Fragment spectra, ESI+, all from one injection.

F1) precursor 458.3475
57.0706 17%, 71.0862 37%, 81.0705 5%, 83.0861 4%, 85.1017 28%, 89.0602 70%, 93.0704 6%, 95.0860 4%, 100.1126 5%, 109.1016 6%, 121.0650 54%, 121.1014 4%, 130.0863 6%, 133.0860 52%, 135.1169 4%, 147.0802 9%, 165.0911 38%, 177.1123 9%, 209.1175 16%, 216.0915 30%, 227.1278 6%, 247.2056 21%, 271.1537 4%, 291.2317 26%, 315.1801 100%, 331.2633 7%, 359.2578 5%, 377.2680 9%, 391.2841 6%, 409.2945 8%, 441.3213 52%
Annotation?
Ion formula C25H48NO6+; adduct and structure open. Likely class: Benzene and substituted derivatives. RT = 10.5 min.
Annotated peaks: 57.0706 C4H9+; 71.0862 C5H11+; 81.0705 C6H9+; 83.0861 C6H11+; 85.1017 C6H13+; 93.0704 C7H9+; 95.0860 C7H11+; 109.1016 C8H13+; 121.0650 C8H9O+; 121.1014 C9H13+; 135.1169 C10H15+; 147.0802 C10H11O+; 165.0911 C10H13O2+; 209.1175 C12H17O3+; 227.1278 C12H19O4+; 247.2056 C17H27O+; 271.1537 C14H23O5+; 315.1801 C16H27O6+; 331.2633 C22H35O2+; 359.2578 C23H35O3+ loss of C2H13NO3; 391.2841 C24H39O4+ loss of CH9NO2; 409.2945 C24H41O5+ loss of CH7NO; 441.3213 C25H45O6+ loss of NH3

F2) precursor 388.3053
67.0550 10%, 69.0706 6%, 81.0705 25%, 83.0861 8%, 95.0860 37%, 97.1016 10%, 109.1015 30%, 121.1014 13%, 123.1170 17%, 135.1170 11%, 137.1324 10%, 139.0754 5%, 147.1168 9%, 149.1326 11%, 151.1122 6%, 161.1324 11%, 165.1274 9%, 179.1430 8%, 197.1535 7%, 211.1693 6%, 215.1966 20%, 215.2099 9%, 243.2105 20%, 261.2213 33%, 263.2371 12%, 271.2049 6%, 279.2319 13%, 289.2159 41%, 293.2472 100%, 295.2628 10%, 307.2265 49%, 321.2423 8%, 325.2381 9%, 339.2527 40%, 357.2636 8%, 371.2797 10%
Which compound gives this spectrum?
Ion formula C21H42NO5+; adduct and structure open. RT = 10.7 min.
Annotated peaks: 67.0550 C5H7+; 69.0706 C5H9+; 81.0705 C6H9+; 83.0861 C6H11+; 95.0860 C7H11+; 97.1016 C7H13+; 109.1015 C8H13+; 121.1014 C9H13+; 123.1170 C9H15+; 135.1170 C10H15+; 137.1324 C10H17+; 139.0754 C8H11O2+; 147.1168 C11H15+; 149.1326 C11H17+; 151.1122 C10H15O+; 161.1324 C12H17+; 165.1274 C11H17O+; 179.1430 C12H19O+; 197.1535 C12H21O2+; 211.1693 C13H23O2+; 243.2105 C18H27+; 261.2213 C18H29O+; 263.2371 C18H31O+; 279.2319 C18H31O2+; 289.2159 C19H29O2+ loss of C2H13NO3; 293.2472 C19H33O2+ loss of C2H9NO3; 295.2628 C19H35O2+ loss of C2H7NO3; 307.2265 C19H31O3+ loss of C2H11NO2; 321.2423 C20H33O3+ loss of CH9NO2; 325.2381 C19H33O4+ loss of C2H9NO; 339.2527 C20H35O4+ loss of CH7NO; 357.2636 C20H37O5+ loss of CH5N; 371.2797 C21H39O5+ loss of NH3

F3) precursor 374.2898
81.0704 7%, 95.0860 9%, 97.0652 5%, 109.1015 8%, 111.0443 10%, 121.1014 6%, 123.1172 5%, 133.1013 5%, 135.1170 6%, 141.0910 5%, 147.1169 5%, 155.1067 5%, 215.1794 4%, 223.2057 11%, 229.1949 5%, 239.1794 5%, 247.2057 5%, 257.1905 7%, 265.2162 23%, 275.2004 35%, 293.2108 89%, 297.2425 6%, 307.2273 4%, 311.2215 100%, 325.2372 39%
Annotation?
Ion formula C20H40NO5+; adduct and structure open. RT = 10.6 min.
Annotated peaks: 81.0704 C6H9+; 95.0860 C7H11+; 97.0652 C6H9O+; 109.1015 C8H13+; 111.0443 C6H7O2+; 121.1014 C9H13+; 123.1172 C9H15+; 133.1013 C10H13+; 135.1170 C10H15+; 141.0910 C8H13O2+; 147.1169 C11H15+; 155.1067 C9H15O2+; 223.2057 C15H27O+; 229.1949 C17H25+; 247.2057 C17H27O+; 257.1905 C18H25O+; 265.2162 C17H29O2+; 275.2004 C18H27O2+ loss of C2H13NO3; 293.2108 C18H29O3+ loss of C2H11NO2; 297.2425 C18H33O3+ loss of C2H7NO2; 307.2273 C19H31O3+ loss of CH9NO2; 311.2215 C18H31O4+ loss of C2H9NO; 325.2372 C19H33O4+ loss of CH7NO

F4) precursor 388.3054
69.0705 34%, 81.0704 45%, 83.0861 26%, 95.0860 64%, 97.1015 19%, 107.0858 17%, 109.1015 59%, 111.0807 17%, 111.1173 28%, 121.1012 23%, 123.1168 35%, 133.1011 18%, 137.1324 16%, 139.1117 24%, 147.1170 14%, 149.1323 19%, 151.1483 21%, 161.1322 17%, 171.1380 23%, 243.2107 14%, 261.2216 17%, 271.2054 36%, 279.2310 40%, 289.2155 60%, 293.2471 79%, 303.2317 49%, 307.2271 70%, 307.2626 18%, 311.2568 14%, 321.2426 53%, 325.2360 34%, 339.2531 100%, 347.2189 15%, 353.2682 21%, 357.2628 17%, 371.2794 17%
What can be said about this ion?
Likely formula C21H38O5 ([M+NH4]+, ion C21H42NO5+). RT = 10.5 min.
Annotated peaks: 69.0705 C5H9+; 81.0704 C6H9+; 83.0861 C6H11+; 95.0860 C7H11+; 97.1015 C7H13+; 107.0858 C8H11+; 109.1015 C8H13+; 111.0807 C7H11O+; 111.1173 C8H15+; 121.1012 C9H13+; 123.1168 C9H15+; 133.1011 C10H13+; 137.1324 C10H17+; 139.1117 C9H15O+; 147.1170 C11H15+; 149.1323 C11H17+; 151.1483 C11H19+; 161.1322 C12H17+; 171.1380 C10H19O2+; 243.2107 C18H27+; 261.2216 C18H29O+; 271.2054 C19H27O+; 293.2471 C19H33O2+ loss of C2H9NO3; 303.2317 C20H31O2+ loss of CH11NO3; 307.2271 C19H31O3+ loss of C2H11NO2; 321.2426 C20H33O3+ loss of CH9NO2; 339.2531 C20H35O4+ loss of CH7NO; 353.2682 C21H37O4+ loss of H2O + NH3; 371.2794 C21H39O5+ loss of NH3

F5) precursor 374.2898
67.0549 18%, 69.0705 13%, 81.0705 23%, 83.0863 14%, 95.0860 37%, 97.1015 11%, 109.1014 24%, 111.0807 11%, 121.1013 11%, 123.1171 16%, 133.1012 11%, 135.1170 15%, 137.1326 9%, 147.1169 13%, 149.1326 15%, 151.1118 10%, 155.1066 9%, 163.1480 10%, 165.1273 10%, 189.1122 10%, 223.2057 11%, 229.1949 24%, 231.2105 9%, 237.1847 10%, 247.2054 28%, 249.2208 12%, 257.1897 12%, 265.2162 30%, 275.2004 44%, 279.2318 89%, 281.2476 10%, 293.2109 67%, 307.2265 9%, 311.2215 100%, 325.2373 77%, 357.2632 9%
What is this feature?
Ion formula C20H40NO5+; adduct and structure open. RT = 10.5 min.
Annotated peaks: 67.0549 C5H7+; 69.0705 C5H9+; 81.0705 C6H9+; 83.0863 C6H11+; 95.0860 C7H11+; 97.1015 C7H13+; 109.1014 C8H13+; 111.0807 C7H11O+; 121.1013 C9H13+; 123.1171 C9H15+; 133.1012 C10H13+; 135.1170 C10H15+; 137.1326 C10H17+; 147.1169 C11H15+; 149.1326 C11H17+; 151.1118 C10H15O+; 155.1066 C9H15O2+; 163.1480 C12H19+; 165.1273 C11H17O+; 189.1122 C9H17O4+; 223.2057 C15H27O+; 229.1949 C17H25+; 231.2105 C17H27+; 247.2054 C17H27O+; 257.1897 C18H25O+; 265.2162 C17H29O2+; 275.2004 C18H27O2+ loss of C2H13NO3; 279.2318 C18H31O2+ loss of C2H9NO3; 281.2476 C18H33O2+ loss of C2H7NO3; 293.2109 C18H29O3+ loss of C2H11NO2; 307.2265 C19H31O3+ loss of CH9NO2; 311.2215 C18H31O4+ loss of C2H9NO; 325.2373 C19H33O4+ loss of CH7NO; 357.2632 C20H37O5+ loss of NH3

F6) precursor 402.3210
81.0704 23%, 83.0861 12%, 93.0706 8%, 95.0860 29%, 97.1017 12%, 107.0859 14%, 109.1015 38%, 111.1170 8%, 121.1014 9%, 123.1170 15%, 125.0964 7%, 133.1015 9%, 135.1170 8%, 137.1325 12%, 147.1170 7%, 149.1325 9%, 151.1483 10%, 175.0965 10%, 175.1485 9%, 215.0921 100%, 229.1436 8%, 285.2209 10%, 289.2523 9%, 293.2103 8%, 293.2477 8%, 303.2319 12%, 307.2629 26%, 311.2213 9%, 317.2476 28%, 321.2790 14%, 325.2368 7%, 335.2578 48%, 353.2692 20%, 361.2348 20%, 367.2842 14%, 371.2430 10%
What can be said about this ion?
Ion formula C22H44NO5+; adduct and structure open. RT = 10.6 min.
Annotated peaks: 81.0704 C6H9+; 83.0861 C6H11+; 93.0706 C7H9+; 95.0860 C7H11+; 97.1017 C7H13+; 107.0859 C8H11+; 109.1015 C8H13+; 111.1170 C8H15+; 121.1014 C9H13+; 123.1170 C9H15+; 125.0964 C8H13O+; 133.1015 C10H13+; 135.1170 C10H15+; 137.1325 C10H17+; 147.1170 C11H15+; 149.1325 C11H17+; 151.1483 C11H19+; 175.0965 C8H15O4+; 175.1485 C13H19+; 215.0921 C10H15O5+; 229.1436 C12H21O4+; 289.2523 C20H33O+; 293.2477 C19H33O2+; 303.2319 C20H31O2+ loss of C2H13NO3; 307.2629 C20H35O2+ loss of C2H9NO3; 317.2476 C21H33O2+ loss of CH11NO3; 321.2790 C21H37O2+ loss of CH7NO3; 335.2578 C21H35O3+ loss of CH9NO2; 353.2692 C21H37O4+ loss of CH7NO; 367.2842 C22H39O4+ loss of H2O + NH3

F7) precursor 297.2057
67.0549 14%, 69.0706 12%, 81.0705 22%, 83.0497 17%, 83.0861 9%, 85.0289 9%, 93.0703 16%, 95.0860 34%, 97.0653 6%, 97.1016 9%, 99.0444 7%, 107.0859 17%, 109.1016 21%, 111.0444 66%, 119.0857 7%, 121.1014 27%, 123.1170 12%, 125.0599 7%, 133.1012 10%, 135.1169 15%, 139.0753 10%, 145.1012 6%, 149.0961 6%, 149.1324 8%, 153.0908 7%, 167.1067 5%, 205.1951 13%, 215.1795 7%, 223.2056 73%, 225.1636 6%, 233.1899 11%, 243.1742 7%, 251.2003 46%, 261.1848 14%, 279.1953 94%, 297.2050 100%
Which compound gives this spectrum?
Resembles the [M+H-H2O]+ spectrum of 2-(6-hydroxy-6-methyloctyl)-2H-furan-5-one (CCC(C)(O)CCCCCC1C=CC(=O)O1, m/z 209.1536); the precursor differs by +C4H8O2. That gives C17H29O4+. Treat the relationship as a lead only. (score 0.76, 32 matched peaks). RT = 10.5 min.
Annotated peaks: 67.0549 C5H7+; 69.0706 C5H9+; 81.0705 C6H9+; 83.0497 C5H7O+; 83.0861 C6H11+; 93.0703 C7H9+; 95.0860 C7H11+; 97.1016 C7H13+; 99.0444 C5H7O2+; 107.0859 C8H11+; 109.1016 C8H13+; 119.0857 C9H11+; 121.1014 C9H13+; 123.1170 C9H15+; 125.0599 C7H9O2+; 133.1012 C10H13+; 135.1169 C10H15+; 139.0753 C8H11O2+; 145.1012 C11H13+; 149.0961 C10H13O+; 149.1324 C11H17+; 153.0908 C9H13O2+; 167.1067 C10H15O2+; 251.2003 C16H27O2+ loss of CH2O2; 261.1848 C17H25O2+ loss of 2 H2O; 279.1953 C17H27O3+ loss of H2O; 297.2050 C17H29O4+ precursor

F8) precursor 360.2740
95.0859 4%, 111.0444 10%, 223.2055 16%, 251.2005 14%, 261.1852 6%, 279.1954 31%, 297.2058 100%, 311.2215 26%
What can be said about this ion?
Ion formula C19H38NO5+; adduct and structure open. RT = 10.5 min.
Annotated peaks: 95.0859 C7H11+; 111.0444 C6H7O2+; 223.2055 C15H27O+; 251.2005 C16H27O2+; 261.1852 C17H25O2+ loss of C2H13NO3; 279.1954 C17H27O3+ loss of C2H11NO2; 297.2058 C17H29O4+ loss of C2H9NO; 311.2215 C18H31O4+ loss of CH7NO

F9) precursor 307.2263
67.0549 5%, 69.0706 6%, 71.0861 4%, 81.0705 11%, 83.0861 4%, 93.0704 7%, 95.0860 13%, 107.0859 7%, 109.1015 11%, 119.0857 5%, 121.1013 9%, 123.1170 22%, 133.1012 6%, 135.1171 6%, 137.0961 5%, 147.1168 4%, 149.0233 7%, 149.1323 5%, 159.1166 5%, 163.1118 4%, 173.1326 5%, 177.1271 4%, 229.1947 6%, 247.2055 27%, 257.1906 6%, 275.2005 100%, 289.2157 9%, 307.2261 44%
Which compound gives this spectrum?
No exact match. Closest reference: FA 18:2;O3 ([M+H-2H2O]+ 293.2111), shifted by +14.0157 (+CH2). Ion formula C19H31O3+. Likely change: one more CH2 (methylated form or homolog). The formula is firmer than the structure. RT = 10.6 min.
Annotated peaks: 67.0549 C5H7+; 69.0706 C5H9+; 81.0705 C6H9+; 83.0861 C6H11+; 93.0704 C7H9+; 95.0860 C7H11+; 107.0859 C8H11+; 109.1015 C8H13+; 119.0857 C9H11+; 121.1013 C9H13+; 123.1170 C9H15+; 133.1012 C10H13+; 135.1171 C10H15+; 137.0961 C9H13O+; 147.1168 C11H15+; 149.1323 C11H17+; 159.1166 C12H15+; 163.1118 C11H15O+; 173.1326 C13H17+; 177.1271 C12H17O+; 229.1947 C17H25+ loss of C2H6O3; 247.2055 C17H27O+ loss of C2H4O2; 257.1906 C18H25O+ loss of CH6O2; 275.2005 C18H27O2+ loss of CH4O; 307.2261 C19H31O3+ precursor

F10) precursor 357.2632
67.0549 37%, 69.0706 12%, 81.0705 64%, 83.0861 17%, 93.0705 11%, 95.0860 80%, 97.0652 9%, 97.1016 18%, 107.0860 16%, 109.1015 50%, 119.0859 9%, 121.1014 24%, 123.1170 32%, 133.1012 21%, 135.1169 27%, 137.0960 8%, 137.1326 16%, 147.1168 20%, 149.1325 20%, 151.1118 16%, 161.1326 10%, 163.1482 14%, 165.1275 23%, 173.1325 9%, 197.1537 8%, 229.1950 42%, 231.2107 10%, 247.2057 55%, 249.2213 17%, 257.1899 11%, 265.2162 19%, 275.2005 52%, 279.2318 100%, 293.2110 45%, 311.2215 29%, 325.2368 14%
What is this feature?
Ion formula C20H37O5+; adduct and structure open. RT = 10.5 min.
Annotated peaks: 67.0549 C5H7+; 69.0706 C5H9+; 81.0705 C6H9+; 83.0861 C6H11+; 93.0705 C7H9+; 95.0860 C7H11+; 97.0652 C6H9O+; 97.1016 C7H13+; 107.0860 C8H11+; 109.1015 C8H13+; 119.0859 C9H11+; 121.1014 C9H13+; 123.1170 C9H15+; 133.1012 C10H13+; 135.1169 C10H15+; 137.0960 C9H13O+; 137.1326 C10H17+; 147.1168 C11H15+; 149.1325 C11H17+; 151.1118 C10H15O+; 161.1326 C12H17+; 163.1482 C12H19+; 165.1275 C11H17O+; 173.1325 C13H17+; 197.1537 C12H21O2+; 229.1950 C17H25+; 231.2107 C17H27+; 247.2057 C17H27O+; 249.2213 C17H29O+; 257.1899 C18H25O+; 265.2162 C17H29O2+ loss of C3H8O3; 275.2005 C18H27O2+ loss of C2H10O3; 279.2318 C18H31O2+ loss of C2H6O3; 293.2110 C18H29O3+ loss of C2H8O2; 311.2215 C18H31O4+ loss of C2H6O

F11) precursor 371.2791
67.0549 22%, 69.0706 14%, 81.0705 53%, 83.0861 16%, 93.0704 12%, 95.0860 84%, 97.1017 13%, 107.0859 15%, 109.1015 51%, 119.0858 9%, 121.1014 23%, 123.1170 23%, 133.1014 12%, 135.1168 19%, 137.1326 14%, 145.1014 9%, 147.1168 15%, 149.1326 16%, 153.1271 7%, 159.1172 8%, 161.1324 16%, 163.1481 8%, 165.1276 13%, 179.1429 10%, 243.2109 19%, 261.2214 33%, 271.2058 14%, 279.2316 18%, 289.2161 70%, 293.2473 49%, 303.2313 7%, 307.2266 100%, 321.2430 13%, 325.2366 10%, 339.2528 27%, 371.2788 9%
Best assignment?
Likely formula C21H38O5 ([M+H]+, ion C21H39O5+). RT = 10.7 min.
Annotated peaks: 67.0549 C5H7+; 69.0706 C5H9+; 81.0705 C6H9+; 83.0861 C6H11+; 93.0704 C7H9+; 95.0860 C7H11+; 97.1017 C7H13+; 107.0859 C8H11+; 109.1015 C8H13+; 119.0858 C9H11+; 121.1014 C9H13+; 123.1170 C9H15+; 133.1014 C10H13+; 135.1168 C10H15+; 137.1326 C10H17+; 145.1014 C11H13+; 147.1168 C11H15+; 149.1326 C11H17+; 153.1271 C10H17O+; 159.1172 C12H15+; 161.1324 C12H17+; 163.1481 C12H19+; 165.1276 C11H17O+; 179.1429 C12H19O+; 243.2109 C18H27+; 261.2214 C18H29O+; 271.2058 C19H27O+; 279.2316 C18H31O2+ loss of C3H8O3; 289.2161 C19H29O2+ loss of C2H10O3; 293.2473 C19H33O2+ loss of C2H6O3; 307.2266 C19H31O3+ loss of C2H8O2; 321.2430 C20H33O3+ loss of CH6O2; 339.2528 C20H35O4+ loss of CH4O; 371.2788 C21H39O5+ precursor

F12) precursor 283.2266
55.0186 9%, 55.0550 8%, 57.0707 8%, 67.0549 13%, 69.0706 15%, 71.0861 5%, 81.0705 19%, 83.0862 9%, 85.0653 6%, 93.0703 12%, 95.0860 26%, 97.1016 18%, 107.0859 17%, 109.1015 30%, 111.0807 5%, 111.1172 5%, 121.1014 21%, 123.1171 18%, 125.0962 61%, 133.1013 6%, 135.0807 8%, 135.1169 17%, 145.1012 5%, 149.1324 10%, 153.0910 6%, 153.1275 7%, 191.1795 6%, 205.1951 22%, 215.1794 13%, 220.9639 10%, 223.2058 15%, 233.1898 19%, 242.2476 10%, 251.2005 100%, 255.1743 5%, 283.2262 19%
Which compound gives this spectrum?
Ion formula C17H31O3+; adduct and structure open. Likely class: Fatty Acyls. RT = 10.6 min.
Annotated peaks: 55.0186 C3H3O+; 55.0550 C4H7+; 57.0707 C4H9+; 67.0549 C5H7+; 69.0706 C5H9+; 71.0861 C5H11+; 81.0705 C6H9+; 83.0862 C6H11+; 85.0653 C5H9O+; 93.0703 C7H9+; 95.0860 C7H11+; 97.1016 C7H13+; 107.0859 C8H11+; 109.1015 C8H13+; 111.0807 C7H11O+; 111.1172 C8H15+; 121.1014 C9H13+; 123.1171 C9H15+; 125.0962 C8H13O+; 133.1013 C10H13+; 135.0807 C9H11O+; 135.1169 C10H15+; 145.1012 C11H13+; 149.1324 C11H17+; 153.0910 C9H13O2+; 153.1275 C10H17O+; 191.1795 C14H23+ loss of C3H8O3; 205.1951 C15H25+ loss of C2H6O3; 215.1794 C16H23+ loss of CH8O3; 223.2058 C15H27O+ loss of C2H4O2; 233.1898 C16H25O+ loss of CH6O2; 251.2005 C16H27O2+ loss of CH4O; 283.2262 C17H31O3+ precursor

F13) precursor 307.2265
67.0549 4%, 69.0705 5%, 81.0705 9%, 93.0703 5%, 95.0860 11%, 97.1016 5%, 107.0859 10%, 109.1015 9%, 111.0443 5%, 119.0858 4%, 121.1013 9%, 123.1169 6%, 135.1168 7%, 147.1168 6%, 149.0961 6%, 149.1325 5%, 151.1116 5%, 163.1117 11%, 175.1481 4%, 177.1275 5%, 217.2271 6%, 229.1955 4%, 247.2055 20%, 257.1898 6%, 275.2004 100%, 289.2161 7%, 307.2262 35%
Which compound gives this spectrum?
Ion formula C19H31O3+; adduct and structure open. RT = 10.4 min.
Annotated peaks: 67.0549 C5H7+; 69.0705 C5H9+; 81.0705 C6H9+; 93.0703 C7H9+; 95.0860 C7H11+; 97.1016 C7H13+; 107.0859 C8H11+; 109.1015 C8H13+; 111.0443 C6H7O2+; 119.0858 C9H11+; 121.1013 C9H13+; 123.1169 C9H15+; 135.1168 C10H15+; 147.1168 C11H15+; 149.0961 C10H13O+; 149.1325 C11H17+; 151.1116 C10H15O+; 163.1117 C11H15O+; 175.1481 C13H19+; 177.1275 C12H17O+; 229.1955 C17H25+ loss of C2H6O3; 247.2055 C17H27O+ loss of C2H4O2; 257.1898 C18H25O+ loss of CH6O2; 275.2004 C18H27O2+ loss of CH4O; 289.2161 C19H29O2+ loss of H2O; 307.2262 C19H31O3+ precursor

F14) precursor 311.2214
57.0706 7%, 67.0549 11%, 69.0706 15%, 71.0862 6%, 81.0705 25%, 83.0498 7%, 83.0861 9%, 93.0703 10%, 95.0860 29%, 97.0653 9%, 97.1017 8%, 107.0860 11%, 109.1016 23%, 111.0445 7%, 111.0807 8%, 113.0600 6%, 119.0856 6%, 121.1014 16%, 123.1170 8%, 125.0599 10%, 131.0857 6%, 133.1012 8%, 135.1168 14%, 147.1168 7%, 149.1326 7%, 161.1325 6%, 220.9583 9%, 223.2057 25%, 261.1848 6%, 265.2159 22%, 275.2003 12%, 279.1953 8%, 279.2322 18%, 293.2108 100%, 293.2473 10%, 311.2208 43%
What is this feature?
Ion formula C18H31O4+; adduct and structure open. RT = 10.6 min.
Annotated peaks: 57.0706 C4H9+; 67.0549 C5H7+; 69.0706 C5H9+; 71.0862 C5H11+; 81.0705 C6H9+; 83.0498 C5H7O+; 83.0861 C6H11+; 93.0703 C7H9+; 95.0860 C7H11+; 97.0653 C6H9O+; 97.1017 C7H13+; 107.0860 C8H11+; 109.1016 C8H13+; 111.0445 C6H7O2+; 111.0807 C7H11O+; 113.0600 C6H9O2+; 119.0856 C9H11+; 121.1014 C9H13+; 123.1170 C9H15+; 125.0599 C7H9O2+; 131.0857 C10H11+; 133.1012 C10H13+; 135.1168 C10H15+; 147.1168 C11H15+; 149.1326 C11H17+; 161.1325 C12H17+; 223.2057 C15H27O+ loss of C3H4O3; 261.1848 C17H25O2+ loss of CH6O2; 265.2159 C17H29O2+ loss of CH2O2; 275.2003 C18H27O2+ loss of 2 H2O; 279.1953 C17H27O3+ loss of CH4O; 293.2108 C18H29O3+ loss of H2O; 311.2208 C18H31O4+ precursor

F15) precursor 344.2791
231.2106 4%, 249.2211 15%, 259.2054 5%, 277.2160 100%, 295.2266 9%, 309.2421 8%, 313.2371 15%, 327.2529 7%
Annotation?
Ion formula C19H38NO4+; adduct and structure open. RT = 10.5 min.
Annotated peaks: 231.2106 C17H27+; 249.2211 C17H29O+ loss of C2H9NO3; 259.2054 C18H27O+ loss of CH11NO3; 277.2160 C18H29O2+ loss of CH9NO2; 295.2266 C18H31O3+ loss of CH7NO; 309.2421 C19H33O3+ loss of H2O + NH3; 313.2371 C18H33O4+ loss of CH5N; 327.2529 C19H35O4+ loss of NH3

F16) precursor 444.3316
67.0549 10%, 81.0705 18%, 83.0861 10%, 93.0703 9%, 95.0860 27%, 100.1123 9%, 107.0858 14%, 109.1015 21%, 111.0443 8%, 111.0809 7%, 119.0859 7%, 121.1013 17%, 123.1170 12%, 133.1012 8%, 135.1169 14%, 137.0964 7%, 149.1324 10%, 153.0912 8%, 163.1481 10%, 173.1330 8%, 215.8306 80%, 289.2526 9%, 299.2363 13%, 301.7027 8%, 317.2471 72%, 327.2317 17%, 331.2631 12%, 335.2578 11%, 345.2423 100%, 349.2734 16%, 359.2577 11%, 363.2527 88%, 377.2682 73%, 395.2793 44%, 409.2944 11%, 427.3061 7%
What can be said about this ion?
Likely formula C24H42O6 ([M+NH4]+, ion C24H46NO6+). RT = 10.5 min.
Annotated peaks: 67.0549 C5H7+; 81.0705 C6H9+; 83.0861 C6H11+; 93.0703 C7H9+; 95.0860 C7H11+; 107.0858 C8H11+; 109.1015 C8H13+; 111.0443 C6H7O2+; 111.0809 C7H11O+; 119.0859 C9H11+; 121.1013 C9H13+; 123.1170 C9H15+; 133.1012 C10H13+; 135.1169 C10H15+; 137.0964 C9H13O+; 149.1324 C11H17+; 153.0912 C9H13O2+; 163.1481 C12H19+; 173.1330 C13H17+; 317.2471 C21H33O2+; 327.2317 C22H31O2+; 331.2631 C22H35O2+; 335.2578 C21H35O3+; 345.2423 C22H33O3+ loss of C2H13NO3; 349.2734 C22H37O3+ loss of C2H9NO3; 359.2577 C23H35O3+ loss of CH11NO3; 363.2527 C22H35O4+ loss of C2H11NO2; 377.2682 C23H37O4+ loss of CH9NO2; 395.2793 C23H39O5+ loss of CH7NO; 409.2944 C24H41O5+ loss of H2O + NH3; 427.3061 C24H43O6+ loss of NH3

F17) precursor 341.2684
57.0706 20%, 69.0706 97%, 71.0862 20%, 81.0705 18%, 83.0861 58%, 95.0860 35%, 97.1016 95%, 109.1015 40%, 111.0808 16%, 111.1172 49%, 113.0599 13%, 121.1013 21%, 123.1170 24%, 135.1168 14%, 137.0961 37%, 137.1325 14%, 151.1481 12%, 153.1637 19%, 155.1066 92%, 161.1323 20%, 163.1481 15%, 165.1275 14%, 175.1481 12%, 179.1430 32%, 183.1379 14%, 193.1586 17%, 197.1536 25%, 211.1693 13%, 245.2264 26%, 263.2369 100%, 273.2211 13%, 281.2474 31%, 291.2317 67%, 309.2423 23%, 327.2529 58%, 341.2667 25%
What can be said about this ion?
Ion formula C20H37O4+; adduct and structure open. RT = 10.6 min.
Annotated peaks: 57.0706 C4H9+; 69.0706 C5H9+; 71.0862 C5H11+; 81.0705 C6H9+; 83.0861 C6H11+; 95.0860 C7H11+; 97.1016 C7H13+; 109.1015 C8H13+; 111.0808 C7H11O+; 111.1172 C8H15+; 113.0599 C6H9O2+; 121.1013 C9H13+; 123.1170 C9H15+; 135.1168 C10H15+; 137.0961 C9H13O+; 137.1325 C10H17+; 151.1481 C11H19+; 153.1637 C11H21+; 155.1066 C9H15O2+; 161.1323 C12H17+; 163.1481 C12H19+; 165.1275 C11H17O+; 175.1481 C13H19+; 179.1430 C12H19O+; 183.1379 C11H19O2+; 193.1586 C13H21O+; 197.1536 C12H21O2+; 211.1693 C13H23O2+; 245.2264 C18H29+ loss of C2H8O4; 263.2369 C18H31O+ loss of C2H6O3; 273.2211 C19H29O+ loss of CH8O3; 281.2474 C18H33O2+ loss of C2H4O2; 291.2317 C19H31O2+ loss of CH6O2; 309.2423 C19H33O3+ loss of CH4O; 327.2529 C19H35O4+ loss of CH2; 341.2667 C20H37O4+ precursor

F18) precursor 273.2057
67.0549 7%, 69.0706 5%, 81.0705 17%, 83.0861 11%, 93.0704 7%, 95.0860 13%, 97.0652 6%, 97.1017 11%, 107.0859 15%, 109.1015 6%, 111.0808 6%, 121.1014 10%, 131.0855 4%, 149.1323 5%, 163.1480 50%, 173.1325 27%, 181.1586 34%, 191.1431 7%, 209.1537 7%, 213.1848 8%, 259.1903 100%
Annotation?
Ion formula C15H29O4+; adduct and structure open. Likely class: Fatty Acyls. RT = 10.4 min.
Annotated peaks: 67.0549 C5H7+; 69.0706 C5H9+; 81.0705 C6H9+; 83.0861 C6H11+; 93.0704 C7H9+; 95.0860 C7H11+; 97.0652 C6H9O+; 97.1017 C7H13+; 107.0859 C8H11+; 109.1015 C8H13+; 111.0808 C7H11O+; 121.1014 C9H13+; 131.0855 C10H11+; 149.1323 C11H17+; 163.1480 C12H19+; 173.1325 C13H17+; 181.1586 C12H21O+ loss of C3H8O3; 191.1431 C13H19O+ loss of C2H10O3; 209.1537 C13H21O2+ loss of C2H8O2; 213.1848 C13H25O2+ loss of C2H4O2; 259.1903 C14H27O4+ loss of CH2

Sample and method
Source given for the study: environmental samples
Study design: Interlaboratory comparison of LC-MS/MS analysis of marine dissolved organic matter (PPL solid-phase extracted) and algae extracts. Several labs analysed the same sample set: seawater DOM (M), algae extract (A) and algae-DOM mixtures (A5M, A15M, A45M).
Sample metadata: material: algae extract 5% in marine DOM; extract: PPL solid-phase extraction; method: laboratory 8
Study: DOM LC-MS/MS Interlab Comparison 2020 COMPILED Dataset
